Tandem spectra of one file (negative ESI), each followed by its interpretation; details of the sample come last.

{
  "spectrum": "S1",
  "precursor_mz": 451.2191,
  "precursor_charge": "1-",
  "ions": [[57.035, 100, "C3H5O-"], [59.014, 98, "C2H3O2-"], [61.988, 9], [69.090, 20], [71.014, 19, "C3H3O2-"], [73.030, 10, "C3H5O2-"], [83.014, 5, "C4H3O2-"], [85.030, 13, "C4H5O2-"], [96.960, 6], [99.009, 4, "C4H3O3-"], [99.045, 88, "C5H7O2-"], [101.025, 43, "C4H5O3-"], [113.025, 7, "C5H5O3-"], [125.025, 23, "C6H5O3-"], [161.045, 7, "C6H9O5-"], [303.218, 6, "C16H31O5- loss of C4H4O6"], [307.176, 29, "C14H27O7- loss of C6H8O4"], [451.216, 5, "C20H35O11- precursor"]]
}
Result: C20H35O11-; most likely C20H36O11 as [M-H]-. No structure assigned. Confidence 0.98. CE 27.5.

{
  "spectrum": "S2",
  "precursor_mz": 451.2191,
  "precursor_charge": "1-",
  "ions": [[57.035, 91, "C3H5O-"], [59.014, 100, "C2H3O2-"], [61.988, 5], [71.014, 27, "C3H3O2-"], [73.029, 12, "C3H5O2-"], [83.014, 5, "C4H3O2-"], [85.030, 10, "C4H5O2-"], [89.025, 5, "C3H5O3-"], [99.045, 80, "C5H7O2-"], [101.024, 37, "C4H5O3-"], [113.025, 11, "C5H5O3-"], [125.025, 26, "C6H5O3-"], [161.046, 13, "C6H9O5-"], [227.129, 12, "C12H19O4-"], [229.145, 7, "C12H21O4-"], [271.097, 7], [307.176, 23, "C14H27O7- loss of C6H8O4"], [349.188, 5, "C16H29O8- loss of C4H6O3"], [451.219, 6, "C20H35O11- precursor"]]
}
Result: C20H35O11-; most likely C20H36O11 as [M-H]-. No structure assigned. Confidence 0.98. CE 27.5.

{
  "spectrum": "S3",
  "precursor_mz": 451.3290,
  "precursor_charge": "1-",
  "ions": [[81.035, 9, "C5H5O-"], [83.050, 25, "C5H7O-"], [125.072, 3, "C6H9N2O-"], [143.083, 2, "C6H11N2O2-"], [207.150, 3, "C12H19N2O-"], [224.177, 4, "C12H22N3O-"], [225.161, 12, "C12H21N2O2-"], [242.187, 2, "C12H24N3O2-"], [324.266, 2, "C18H34N3O2- loss of C6H9NO2"], [333.230, 5, "C18H29N4O2- loss of C6H14O2"], [351.240, 1], [367.272, 2, "C19H35N4O3- loss of C5H8O"], [433.319, 5, "C24H41N4O3- loss of H2O"], [451.329, 100, "C24H43N4O4- precursor"]]
}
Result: Ion formula C24H43N4O4-; adduct and structure open. Confidence 0.98. CE 27.5.

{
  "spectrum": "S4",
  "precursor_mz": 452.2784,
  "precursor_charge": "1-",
  "ions": [[78.959, 7, "O3P-"], [255.233, 100, "C16H31O2- loss of C5H12NO5P"], [256.236, 8], [452.278, 8, "C21H43NO7P- precursor"]]
}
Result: [M-H]- of LPE 16:0, C21H44NO7P (rule-based lipid annotation). CE 27.5.

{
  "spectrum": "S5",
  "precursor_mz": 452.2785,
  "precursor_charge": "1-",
  "ions": [[78.959, 21, "O3P-"], [140.012, 5, "C2H7NO4P-"], [196.038, 10, "C5H11NO5P-"], [255.233, 100, "C16H31O2- loss of C5H12NO5P"], [256.236, 8], [452.278, 20, "C21H43NO7P- precursor"]]
}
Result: Lipid: LPE 16:0 (C21H44NO7P, [M-H]-). The spectrum gives chain length, not branching or attachment site. CE 27.5.

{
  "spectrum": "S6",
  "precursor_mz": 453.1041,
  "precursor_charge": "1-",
  "ions": [[59.014, 14, "C2H3O2-"], [71.014, 5, "C3H3O2-"], [89.025, 4, "C3H5O3-"], [101.024, 5, "C4H5O3-"], [114.056, 7], [146.038, 8], [158.037, 5], [159.046, 17, "C10H7O2-"], [161.061, 10, "C10H9O2-"], [173.061, 6, "C11H9O2-"], [183.045, 5, "C12H7O2-"], [185.061, 25, "C12H9O2-"], [187.040, 7, "C11H7O3-"], [188.048, 8], [201.056, 36, "C12H9O3-"], [203.072, 69, "C12H11O3-"], [204.074, 4], [229.051, 100, "C13H9O4-"], [230.054, 7], [247.061, 20, "C13H11O5-"], [273.040, 7, "C14H9O6- loss of C6H12O6"], [289.071, 5, "C15H13O6- loss of C5H8O6"], [291.050, 5]]
}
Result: C20H21O12-; most likely C20H22O12 as [M-H]-. No structure assigned. Confidence 0.99. CE 27.5.

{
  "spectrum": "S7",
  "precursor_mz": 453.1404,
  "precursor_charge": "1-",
  "ions": [[57.035, 78, "C3H5O-"], [59.014, 26, "C2H3O2-"], [69.034, 12, "C4H5O-"], [69.038, 7], [71.014, 19, "C3H3O2-"], [73.029, 14, "C3H5O2-"], [81.035, 4, "C5H5O-"], [83.014, 6, "C4H3O2-"], [99.045, 52, "C5H7O2-"], [101.024, 28, "C4H5O3-"], [102.986, 11], [113.024, 6, "C5H5O3-"], [123.045, 14, "C7H7O2-"], [125.025, 32, "C6H5O3-"], [127.051, 9], [130.088, 12], [131.050, 4, "C9H7O-"], [141.056, 5, "C7H9O3-"], [147.045, 100, "C9H7O2-"], [148.048, 6], [161.046, 5, "C6H9O5-"], [161.061, 12, "C10H9O2-"], [189.055, 5, "C11H9O3-"], [283.049, 9], [305.088, 5, "C12H17O9- loss of C9H8O2"]]
}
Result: C21H25O11-; most likely C21H26O11 as [M-H]-. No structure assigned. Confidence 0.99. CE 27.5.

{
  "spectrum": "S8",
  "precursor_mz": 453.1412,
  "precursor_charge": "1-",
  "ions": [[57.035, 82, "C3H5O-"], [59.014, 25, "C2H3O2-"], [61.988, 5], [71.014, 22, "C3H3O2-"], [73.029, 14, "C3H5O2-"], [83.014, 6, "C4H3O2-"], [85.030, 7, "C4H5O2-"], [96.009, 8], [99.045, 56, "C5H7O2-"], [101.025, 32, "C4H5O3-"], [113.025, 7, "C5H5O3-"], [123.045, 11, "C7H7O2-"], [125.025, 36, "C6H5O3-"], [130.087, 8], [131.051, 4, "C9H7O-"], [147.045, 100, "C9H7O2-"], [161.046, 8, "C6H9O5-"], [161.061, 15, "C10H9O2-"], [189.056, 7, "C11H9O3-"]]
}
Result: C21H25O11-; most likely C21H26O11 as [M-H]-. No structure assigned. Confidence 0.99. CE 27.5.

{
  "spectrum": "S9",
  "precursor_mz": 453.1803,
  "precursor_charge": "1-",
  "ions": [[58.996, 20, "C2H3S-"], [59.014, 6, "C2H3O2-"], [61.988, 6], [71.014, 14, "C3H3O2-"], [85.030, 7, "C4H5O2-"], [87.009, 30, "C3H3O3-"], [89.024, 5, "C3H5O3-"], [101.024, 9, "C4H5O3-"], [102.986, 100, "C3H3O2S-"], [113.025, 6, "C5H5O3-"], [139.113, 9, "C9H15O-"], [161.046, 9, "C6H9O5-"], [249.062, 19, "C9H13O8-"], [283.049, 95, "C9H15O8S- loss of C10H18O2"], [284.052, 6], [453.179, 5, "C19H33O10S- precursor"]]
}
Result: Level 4: C19H33O10S-. CE 27.5.

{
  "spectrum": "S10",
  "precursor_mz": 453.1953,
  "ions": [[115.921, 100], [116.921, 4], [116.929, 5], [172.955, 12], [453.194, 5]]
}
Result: No annotation. CE 27.5.

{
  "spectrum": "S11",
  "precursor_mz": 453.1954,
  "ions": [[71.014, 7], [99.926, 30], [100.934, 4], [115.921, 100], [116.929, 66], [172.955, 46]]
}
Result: Unknown. CE 27.5.

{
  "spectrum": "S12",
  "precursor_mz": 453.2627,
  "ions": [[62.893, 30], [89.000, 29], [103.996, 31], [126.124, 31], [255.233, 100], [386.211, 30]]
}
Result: Unassigned. CE 27.5.

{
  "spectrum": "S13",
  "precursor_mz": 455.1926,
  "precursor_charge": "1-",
  "ions": [[55.019, 5, "C3H3O-"], [57.034, 4, "C3H5O-"], [59.014, 29, "C2H3O2-"], [61.988, 5], [71.014, 44, "C3H3O2-"], [73.030, 16, "C3H5O2-"], [83.014, 11, "C4H3O2-"], [85.030, 25, "C4H5O2-"], [89.025, 7, "C3H5O3-"], [99.009, 9, "C4H3O3-"], [101.024, 50, "C4H5O3-"], [113.025, 18, "C5H5O3-"], [121.030, 19, "C7H5O2-"], [159.030, 6, "C6H7O5-"], [161.046, 35, "C6H9O5-"], [307.177, 100, "C14H27O7- loss of C8H4O3"], [455.192, 33, "C22H31O10- precursor"]]
}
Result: C22H31O10-; most likely C22H32O10 as [M-H]-. No structure assigned. Confidence 0.92. CE 27.5.

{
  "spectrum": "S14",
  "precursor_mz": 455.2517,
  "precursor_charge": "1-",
  "ions": [[61.988, 5], [69.047, 4], [69.052, 9], [70.030, 5, "C3H4NO-"], [71.014, 4, "C3H3O2-"], [82.030, 4, "C4H4NO-"], [87.056, 5, "C3H7N2O-"], [96.009, 6, "C4H2NO2-"], [113.036, 13, "C4H5N2O2-"], [114.020, 5, "C4H4NO3-"], [114.056, 21, "C5H8NO2-"], [130.088, 40, "C6H12NO2-"], [131.046, 14, "C4H7N2O3-"], [135.045, 8, "C8H7O2-"], [136.049, 5], [140.072, 6, "C7H10NO2-"], [155.119, 7, "C8H15N2O-"], [166.087, 23, "C9H12NO2-"], [181.135, 6, "C10H17N2O-"], [183.150, 28, "C10H19N2O-"], [209.130, 24, "C11H17N2O2-"], [210.077, 4, "C10H12NO4-"], [227.104, 4, "C10H15N2O4-"], [227.140, 95, "C11H19N2O3-"], [228.143, 5], [340.224, 18, "C17H30N3O4- loss of C4H5NO3"], [420.214, 30, "C21H30N3O6- loss of H2O + NH3"], [421.218, 5], [425.205, 4, "C19H29N4O7- loss of C2H6"], [437.242, 16, "C21H33N4O6- loss of H2O"], [438.224, 30, "C21H32N3O7- loss of NH3"], [455.251, 100, "C21H35N4O7- precursor"]]
}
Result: C21H35N4O7-; most likely C21H36N4O7 as [M-H]-. No structure assigned. Confidence 0.99. CE 27.5.

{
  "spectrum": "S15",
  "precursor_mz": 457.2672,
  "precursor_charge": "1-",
  "ions": [[57.034, 8, "C3H5O-"], [59.014, 8, "C2H3O2-"], [71.014, 4, "C3H3O2-"], [73.041, 15, "C2H5N2O-"], [87.056, 4, "C3H7N2O-"], [89.025, 5, "C3H5O3-"], [97.041, 5, "C4H5N2O-"], [99.045, 5, "C5H7O2-"], [115.051, 41, "C4H7N2O2-"], [130.087, 77, "C6H12NO2-"], [168.078, 5, "C7H10N3O2-"], [183.114, 5, "C9H15N2O2-"], [199.182, 10, "C11H23N2O-"], [243.172, 4, "C12H23N2O3-"], [270.219, 23, "C14H28N3O2- loss of C7H9NO5"], [327.240, 4], [413.240, 100, "C19H33N4O6- loss of C2H4O"], [414.243, 10], [457.265, 15, "C21H37N4O7- precursor"]]
}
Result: C21H37N4O7-; most likely C21H38N4O7 as [M-H]-. No structure assigned. Confidence 0.97. CE 27.5.

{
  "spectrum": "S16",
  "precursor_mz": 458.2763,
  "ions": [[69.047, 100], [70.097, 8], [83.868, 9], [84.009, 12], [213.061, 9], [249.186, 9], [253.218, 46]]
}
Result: Not annotated. CE 27.5.

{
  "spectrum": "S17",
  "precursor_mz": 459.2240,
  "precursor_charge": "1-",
  "ions": [[57.035, 100, "C3H5O-"], [59.014, 73, "C2H3O2-"], [71.014, 22, "C3H3O2-"], [73.029, 4, "C3H5O2-"], [85.030, 8, "C4H5O2-"], [89.025, 4, "C3H5O3-"], [99.045, 80, "C5H7O2-"], [101.024, 31, "C4H5O3-"], [113.025, 8, "C5H5O3-"], [125.024, 22, "C6H5O3-"], [161.045, 11, "C6H9O5-"], [315.180, 16]]
}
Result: Ion formula C22H35O10-; adduct and structure open. Confidence 1.00. CE 27.5.

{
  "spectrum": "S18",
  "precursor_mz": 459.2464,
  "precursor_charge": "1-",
  "ions": [[59.014, 10, "C2H3O2-"], [71.014, 6, "C3H3O2-"], [71.025, 14, "C2H3N2O-"], [73.041, 11, "C2H5N2O-"], [81.022, 4], [93.035, 4, "C6H5O-"], [96.009, 19, "C4H2NO2-"], [98.025, 21, "C4H4NO2-"], [109.017, 10, "C5H3NO2-•"], [110.025, 6, "C5H4NO2-"], [117.067, 13, "C4H9N2O2-"], [127.051, 5, "C5H7N2O2-"], [130.087, 85, "C6H12NO2-"], [135.045, 5, "C8H7O2-"], [138.093, 21, "C8H12NO-"], [140.072, 4, "C7H10NO2-"], [159.045, 5, "C10H7O2-"], [166.088, 26, "C9H12NO2-"], [180.103, 8, "C10H14NO2-"], [197.166, 6, "C11H21N2O-"], [199.182, 5, "C11H23N2O-"], [210.077, 7, "C10H12NO4-"], [225.161, 9, "C12H21N2O2-"], [235.181, 7], [243.171, 11], [261.160, 9], [279.171, 7], [297.077, 7], [323.161, 100, "C16H23N2O5- loss of C4H12N2O3"], [324.165, 10], [380.183, 29, "C18H26N3O6- loss of C2H9NO2"], [397.208, 12], [424.210, 7, "C20H30N3O7- loss of H2O + NH3"], [441.235, 56, "C20H33N4O7- loss of H2O"], [442.238, 6], [459.246, 33, "C20H35N4O8- precursor"]]
}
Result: C20H35N4O8-; most likely C20H36N4O8 as [M-H]-. No structure assigned. Confidence 1.00. CE 27.5.
